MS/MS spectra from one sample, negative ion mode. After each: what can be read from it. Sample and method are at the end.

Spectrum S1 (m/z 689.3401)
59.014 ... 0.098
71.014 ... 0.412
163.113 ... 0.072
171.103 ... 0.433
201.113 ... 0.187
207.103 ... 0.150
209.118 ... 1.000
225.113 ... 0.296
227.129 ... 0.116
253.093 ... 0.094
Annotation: Ion formula probably C33H53O15-. Energy setting: 27.5.
Annotated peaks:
253.093: C9H17O8-
227.129: C12H19O4-
225.113: C12H17O4-
209.118: C12H17O3-
207.103: C12H15O3-
201.113: C10H17O4-
171.103: C9H15O3-
163.113: C11H15O-
71.014: C3H3O2-
59.014: C2H3O2-

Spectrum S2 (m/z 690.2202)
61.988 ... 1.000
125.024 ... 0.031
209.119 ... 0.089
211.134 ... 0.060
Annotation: Unknown. Energy setting: 27.5.

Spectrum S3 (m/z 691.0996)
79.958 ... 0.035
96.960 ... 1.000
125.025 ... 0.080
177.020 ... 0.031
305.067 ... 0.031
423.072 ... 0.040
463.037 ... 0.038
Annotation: Not annotated. Energy setting: 27.5.

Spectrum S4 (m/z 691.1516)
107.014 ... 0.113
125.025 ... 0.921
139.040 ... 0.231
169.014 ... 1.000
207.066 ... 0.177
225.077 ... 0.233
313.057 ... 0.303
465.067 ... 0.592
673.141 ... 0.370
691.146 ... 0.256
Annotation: Composition C31H31O18-; not identified further. Energy setting: 27.5.
Annotated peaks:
691.146: C31H31O18- precursor
673.141: C31H29O17- (H2O lost)
465.067: C20H17O13-
313.057: C13H13O9-
225.077: C11H13O5-
207.066: C11H11O4-
169.014: C7H5O5-
139.040: C7H7O3-
125.025: C6H5O3-

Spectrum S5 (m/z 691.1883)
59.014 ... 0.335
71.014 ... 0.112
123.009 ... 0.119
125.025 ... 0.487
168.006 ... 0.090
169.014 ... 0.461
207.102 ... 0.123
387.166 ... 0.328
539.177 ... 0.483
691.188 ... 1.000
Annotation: C32H35O17-; most likely C32H36O17 as [M-H]-. No structure assigned. Energy setting: 27.5.
Annotated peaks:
691.188: C32H35O17- precursor
539.177: C25H31O13- (C7H4O4 lost)
387.166: C18H27O9-
207.102: C12H15O3-
169.014: C7H5O5-
168.006: C7H4O5-•
125.025: C6H5O3-
71.014: C3H3O2-
59.014: C2H3O2-

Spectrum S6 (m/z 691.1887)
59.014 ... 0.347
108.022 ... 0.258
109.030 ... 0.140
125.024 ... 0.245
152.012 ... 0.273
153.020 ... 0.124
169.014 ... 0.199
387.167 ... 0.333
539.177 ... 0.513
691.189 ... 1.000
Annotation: C32H35O17-; most likely C32H36O17 as [M-H]-. No structure assigned. Energy setting: 27.5.
Annotated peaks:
691.189: C32H35O17- precursor
539.177: C25H31O13- (C7H4O4 lost)
387.167: C18H27O9-
169.014: C7H5O5-
153.020: C7H5O4-
152.012: C7H4O4-•
125.024: C6H5O3-
109.030: C6H5O2-
108.022: C6H4O2-•
59.014: C2H3O2-

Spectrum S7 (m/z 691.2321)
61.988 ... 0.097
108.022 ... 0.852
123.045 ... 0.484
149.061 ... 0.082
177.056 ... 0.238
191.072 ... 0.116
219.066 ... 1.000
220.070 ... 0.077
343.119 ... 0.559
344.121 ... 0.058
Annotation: No annotation. Energy setting: 27.5.

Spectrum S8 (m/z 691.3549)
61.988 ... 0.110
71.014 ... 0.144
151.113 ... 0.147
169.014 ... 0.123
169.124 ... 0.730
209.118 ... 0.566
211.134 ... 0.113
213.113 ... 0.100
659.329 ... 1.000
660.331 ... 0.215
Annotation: Composition C33H55O15-; not identified further. Energy setting: 27.5.
Annotated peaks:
659.329: C32H51O14- (CH4O lost)
213.113: C11H17O4-
211.134: C12H19O3-
209.118: C12H17O3-
169.124: C10H17O2-
169.014: C7H5O5-
151.113: C10H15O-
71.014: C3H3O2-

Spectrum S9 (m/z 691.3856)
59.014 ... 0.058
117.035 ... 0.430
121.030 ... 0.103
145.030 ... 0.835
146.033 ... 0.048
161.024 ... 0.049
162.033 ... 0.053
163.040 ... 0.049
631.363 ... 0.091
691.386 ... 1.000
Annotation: Composition C41H55O9-; not identified further. Energy setting: 27.5.
Annotated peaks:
691.386: C41H55O9- precursor
631.363: C39H51O7- (C2H4O2 lost)
163.040: C9H7O3-
161.024: C9H5O3-
145.030: C9H5O2-
121.030: C7H5O2-
117.035: C8H5O-
59.014: C2H3O2-

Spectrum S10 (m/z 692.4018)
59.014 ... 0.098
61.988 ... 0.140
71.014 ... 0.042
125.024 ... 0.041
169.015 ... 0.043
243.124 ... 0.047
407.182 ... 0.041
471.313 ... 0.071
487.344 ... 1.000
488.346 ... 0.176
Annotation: No confident match or formula. Energy setting: 27.5.

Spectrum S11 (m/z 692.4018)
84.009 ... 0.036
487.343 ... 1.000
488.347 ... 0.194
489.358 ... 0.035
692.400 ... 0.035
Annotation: No annotation. Energy setting: 27.5.

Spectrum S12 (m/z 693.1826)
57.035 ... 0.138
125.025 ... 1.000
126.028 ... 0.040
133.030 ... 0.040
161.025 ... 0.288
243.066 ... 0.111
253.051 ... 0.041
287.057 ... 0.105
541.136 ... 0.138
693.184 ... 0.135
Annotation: C35H33O15-; most likely C35H34O15 as [M-H]-. No structure assigned. Energy setting: 27.5.
Annotated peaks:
693.184: C35H33O15- precursor
541.136: C27H25O12- (C8H8O3 lost)
287.057: C15H11O6-
253.051: C15H9O4-
243.066: C14H11O4-
161.025: C9H5O3-
133.030: C8H5O2-
125.025: C6H5O3-
57.035: C3H5O-

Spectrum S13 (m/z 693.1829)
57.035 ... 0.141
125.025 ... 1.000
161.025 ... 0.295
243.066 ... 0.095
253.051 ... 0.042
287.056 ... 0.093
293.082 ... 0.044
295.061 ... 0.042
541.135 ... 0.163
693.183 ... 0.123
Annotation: C35H33O15-; most likely C35H34O15 as [M-H]-. No structure assigned. Energy setting: 27.5.
Annotated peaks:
693.183: C35H33O15- precursor
541.135: C27H25O12- (C8H8O3 lost)
295.061: C17H11O5-
293.082: C18H13O4-
287.056: C15H11O6-
253.051: C15H9O4-
243.066: C14H11O4-
161.025: C9H5O3-
125.025: C6H5O3-
57.035: C3H5O-

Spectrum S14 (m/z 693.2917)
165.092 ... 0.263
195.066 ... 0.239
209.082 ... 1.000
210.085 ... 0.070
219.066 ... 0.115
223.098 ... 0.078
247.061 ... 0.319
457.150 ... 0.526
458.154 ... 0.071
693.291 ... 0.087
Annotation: C38H45O12-; most likely C38H46O12 as [M-H]-. No structure assigned. Energy setting: 27.5.
Annotated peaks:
693.291: C38H45O12- precursor
457.150: C24H25O9-
247.061: C13H11O5-
223.098: C12H15O4-
219.066: C12H11O4-
209.082: C11H13O4-
195.066: C10H11O4-
165.092: C10H13O2-

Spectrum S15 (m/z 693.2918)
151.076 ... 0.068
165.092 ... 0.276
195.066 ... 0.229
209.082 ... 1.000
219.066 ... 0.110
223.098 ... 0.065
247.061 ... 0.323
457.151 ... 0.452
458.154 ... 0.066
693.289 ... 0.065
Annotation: C38H45O12-; most likely C38H46O12 as [M-H]-. No structure assigned. Energy setting: 27.5.
Annotated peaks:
693.289: C38H45O12- precursor
457.151: C24H25O9-
247.061: C13H11O5-
223.098: C12H15O4-
219.066: C12H11O4-
209.082: C11H13O4-
195.066: C10H11O4-
165.092: C10H13O2-
151.076: C9H11O2-

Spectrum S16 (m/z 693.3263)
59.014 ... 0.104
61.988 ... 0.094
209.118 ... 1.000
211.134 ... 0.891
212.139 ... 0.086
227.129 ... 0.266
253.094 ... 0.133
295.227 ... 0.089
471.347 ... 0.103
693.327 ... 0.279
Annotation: No annotation. Energy setting: 27.5.

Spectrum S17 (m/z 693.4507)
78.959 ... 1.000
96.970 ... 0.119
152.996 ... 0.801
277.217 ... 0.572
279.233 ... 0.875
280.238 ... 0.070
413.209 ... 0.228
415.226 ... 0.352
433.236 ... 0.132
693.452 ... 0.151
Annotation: Lipid: PA 18:2_18:3 (C39H67O8P, [M-H]-). Chain lengths come from the fragments; sn-positions and double-bond positions are open. Energy setting: 27.5.
Annotated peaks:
693.452: C39H66O8P- precursor
433.236: C21H38O7P-
415.226: C21H36O6P-
413.209: C21H34O6P-
279.233: C18H31O2-
277.217: C18H29O2-
152.996: C3H6O5P-
96.970: H2O4P-
78.959: O3P-

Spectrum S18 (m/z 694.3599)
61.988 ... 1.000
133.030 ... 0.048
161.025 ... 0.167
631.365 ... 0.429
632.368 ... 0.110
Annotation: Not annotated. Energy setting: 27.5.

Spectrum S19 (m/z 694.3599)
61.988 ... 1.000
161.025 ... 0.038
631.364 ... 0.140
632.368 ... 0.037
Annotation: Unassigned. Energy setting: 27.5.

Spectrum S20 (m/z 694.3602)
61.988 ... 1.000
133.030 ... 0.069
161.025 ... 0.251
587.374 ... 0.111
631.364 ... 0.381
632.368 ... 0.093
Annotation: No annotation. Energy setting: 27.5.

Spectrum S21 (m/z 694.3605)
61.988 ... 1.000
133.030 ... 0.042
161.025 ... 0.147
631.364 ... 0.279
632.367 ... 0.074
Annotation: No confident match or formula. Energy setting: 27.5.

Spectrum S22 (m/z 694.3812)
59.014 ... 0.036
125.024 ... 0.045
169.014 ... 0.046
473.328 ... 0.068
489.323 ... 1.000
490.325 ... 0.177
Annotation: Unassigned. Energy setting: 27.5.

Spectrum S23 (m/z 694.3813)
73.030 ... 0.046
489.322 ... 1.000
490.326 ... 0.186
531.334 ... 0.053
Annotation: Unassigned. Energy setting: 27.5.

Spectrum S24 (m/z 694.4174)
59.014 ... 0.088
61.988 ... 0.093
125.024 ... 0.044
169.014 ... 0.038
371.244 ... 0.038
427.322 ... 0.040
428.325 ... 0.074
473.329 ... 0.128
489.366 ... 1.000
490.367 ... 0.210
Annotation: No annotation. Energy setting: 27.5.

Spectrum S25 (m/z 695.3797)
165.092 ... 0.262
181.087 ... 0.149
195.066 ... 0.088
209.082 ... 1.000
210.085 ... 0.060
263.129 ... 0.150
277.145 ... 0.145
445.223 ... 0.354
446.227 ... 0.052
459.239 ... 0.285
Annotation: C40H55O10-; most likely C40H56O10 as [M-H]-. No structure assigned. Energy setting: 27.5.
Annotated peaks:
459.239: C26H35O7-
445.223: C25H33O7-
277.145: C16H21O4-
263.129: C15H19O4-
209.082: C11H13O4-
195.066: C10H11O4-
181.087: C10H13O3-
165.092: C10H13O2-

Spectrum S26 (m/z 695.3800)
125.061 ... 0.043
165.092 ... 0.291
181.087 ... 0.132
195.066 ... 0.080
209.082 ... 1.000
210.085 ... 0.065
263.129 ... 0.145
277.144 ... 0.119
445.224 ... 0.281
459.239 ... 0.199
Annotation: C40H55O10-; most likely C40H56O10 as [M-H]-. No structure assigned. Energy setting: 27.5.
Annotated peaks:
459.239: C26H35O7-
445.224: C25H33O7-
277.144: C16H21O4-
263.129: C15H19O4-
209.082: C11H13O4-
195.066: C10H11O4-
181.087: C10H13O3-
165.092: C10H13O2-
125.061: C7H9O2-

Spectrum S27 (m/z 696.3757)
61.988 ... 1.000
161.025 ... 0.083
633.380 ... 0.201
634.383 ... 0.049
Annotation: Unknown. Energy setting: 27.5.

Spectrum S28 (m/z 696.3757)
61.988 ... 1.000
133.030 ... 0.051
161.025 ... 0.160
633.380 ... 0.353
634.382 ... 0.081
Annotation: Not annotated. Energy setting: 27.5.

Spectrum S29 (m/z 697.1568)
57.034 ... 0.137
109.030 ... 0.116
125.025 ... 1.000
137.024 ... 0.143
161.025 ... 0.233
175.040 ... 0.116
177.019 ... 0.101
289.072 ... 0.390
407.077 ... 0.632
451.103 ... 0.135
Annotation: Composition C37H29O14-; not identified further. Energy setting: 27.5.
Annotated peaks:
451.103: C24H19O9-
407.077: C22H15O8-
289.072: C15H13O6-
177.019: C9H5O4-
175.040: C10H7O3-
161.025: C9H5O3-
137.024: C7H5O3-
125.025: C6H5O3-
109.030: C6H5O2-
57.034: C3H5O-

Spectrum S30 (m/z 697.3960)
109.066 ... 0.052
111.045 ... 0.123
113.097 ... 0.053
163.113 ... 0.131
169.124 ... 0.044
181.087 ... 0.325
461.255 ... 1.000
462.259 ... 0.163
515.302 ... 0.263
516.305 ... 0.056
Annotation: Composition C40H57O10-; not identified further. Energy setting: 27.5.
Annotated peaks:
515.302: C30H43O7- (C10H14O3 lost)
461.255: C26H37O7-
181.087: C10H13O3-
169.124: C10H17O2-
163.113: C11H15O-
113.097: C7H13O-
111.045: C6H7O2-
109.066: C7H9O-

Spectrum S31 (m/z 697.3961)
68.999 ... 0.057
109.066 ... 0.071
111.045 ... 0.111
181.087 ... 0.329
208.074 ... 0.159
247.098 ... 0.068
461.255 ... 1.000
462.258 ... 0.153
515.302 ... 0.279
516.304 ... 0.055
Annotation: Composition C40H57O10-; not identified further. Energy setting: 27.5.
Annotated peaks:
515.302: C30H43O7- (C10H14O3 lost)
461.255: C26H37O7-
247.098: C14H15O4-
208.074: C11H12O4-•
181.087: C10H13O3-
111.045: C6H7O2-
109.066: C7H9O-
68.999: C3HO2-

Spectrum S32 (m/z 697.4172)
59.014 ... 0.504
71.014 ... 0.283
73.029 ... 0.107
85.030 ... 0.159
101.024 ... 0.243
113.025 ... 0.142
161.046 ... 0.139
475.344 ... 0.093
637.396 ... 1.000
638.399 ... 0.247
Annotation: Composition C37H61O12-; not identified further. Energy setting: 27.5.
Annotated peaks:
637.396: C35H57O10- (C2H4O2 lost)
475.344: C29H47O5-
161.046: C6H9O5-
113.025: C5H5O3-
101.024: C4H5O3-
85.030: C4H5O2-
73.029: C3H5O2-
71.014: C3H3O2-
59.014: C2H3O2-

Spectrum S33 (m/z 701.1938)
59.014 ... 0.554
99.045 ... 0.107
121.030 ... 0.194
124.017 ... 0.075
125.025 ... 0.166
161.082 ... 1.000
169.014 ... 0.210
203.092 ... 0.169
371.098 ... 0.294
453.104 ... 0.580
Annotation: Composition C30H37O19-; not identified further. Energy setting: 27.5.
Annotated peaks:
453.104: C20H21O12-
371.098: C16H19O10-
203.092: C9H15O5-
169.014: C7H5O5-
161.082: C7H13O4-
125.025: C6H5O3-
121.030: C7H5O2-
99.045: C5H7O2-
59.014: C2H3O2-

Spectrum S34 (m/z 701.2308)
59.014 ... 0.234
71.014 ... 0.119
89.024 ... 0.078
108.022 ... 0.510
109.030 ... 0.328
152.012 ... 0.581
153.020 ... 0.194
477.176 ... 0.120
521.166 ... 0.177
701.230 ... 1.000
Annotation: C31H41O18-; most likely C31H42O18 as [M-H]-. No structure assigned. Energy setting: 27.5.
Annotated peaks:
701.230: C31H41O18- precursor
521.166: C25H29O12- (C6H12O6 lost)
477.176: C24H29O10-
153.020: C7H5O4-
152.012: C7H4O4-•
109.030: C6H5O2-
108.022: C6H4O2-•
89.024: C3H5O3-
71.014: C3H3O2-
59.014: C2H3O2-

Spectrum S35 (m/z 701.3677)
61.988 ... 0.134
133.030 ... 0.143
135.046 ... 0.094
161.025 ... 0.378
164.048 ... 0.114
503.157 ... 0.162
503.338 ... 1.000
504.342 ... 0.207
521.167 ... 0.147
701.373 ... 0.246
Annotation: No annotation. Energy setting: 27.5.

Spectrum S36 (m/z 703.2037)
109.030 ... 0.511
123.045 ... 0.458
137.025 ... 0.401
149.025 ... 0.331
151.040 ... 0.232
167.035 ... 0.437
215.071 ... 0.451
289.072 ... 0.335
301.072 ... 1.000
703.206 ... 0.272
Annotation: Composition C37H35O14-; not identified further. Energy setting: 27.5.
Annotated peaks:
703.206: C37H35O14- precursor
301.072: C16H13O6-
289.072: C15H13O6-
215.071: C13H11O3-
167.035: C8H7O4-
151.040: C8H7O3-
149.025: C8H5O3-
137.025: C7H5O3-
123.045: C7H7O2-
109.030: C6H5O2-

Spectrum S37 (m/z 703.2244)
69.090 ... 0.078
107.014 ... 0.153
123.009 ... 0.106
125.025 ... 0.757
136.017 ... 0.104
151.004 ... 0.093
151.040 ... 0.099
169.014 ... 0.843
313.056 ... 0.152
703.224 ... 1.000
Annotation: C34H39O16-; most likely C34H40O16 as [M-H]-. No structure assigned. Energy setting: 27.5.
Annotated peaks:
703.224: C34H39O16- precursor
313.056: C13H13O9-
169.014: C7H5O5-
151.040: C8H7O3-
136.017: C7H4O3-•
125.025: C6H5O3-

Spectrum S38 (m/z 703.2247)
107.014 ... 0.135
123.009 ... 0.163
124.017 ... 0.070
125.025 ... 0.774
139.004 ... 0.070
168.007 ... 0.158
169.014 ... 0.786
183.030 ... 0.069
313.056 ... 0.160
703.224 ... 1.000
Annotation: C34H39O16-; most likely C34H40O16 as [M-H]-. No structure assigned. Energy setting: 27.5.
Annotated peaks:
703.224: C34H39O16- precursor
313.056: C13H13O9-
183.030: C8H7O5-
169.014: C7H5O5-
168.007: C7H4O5-•
125.025: C6H5O3-

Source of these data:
Organism listed for the study: Callistemon rigidus
MS platform: Q Exactive
Data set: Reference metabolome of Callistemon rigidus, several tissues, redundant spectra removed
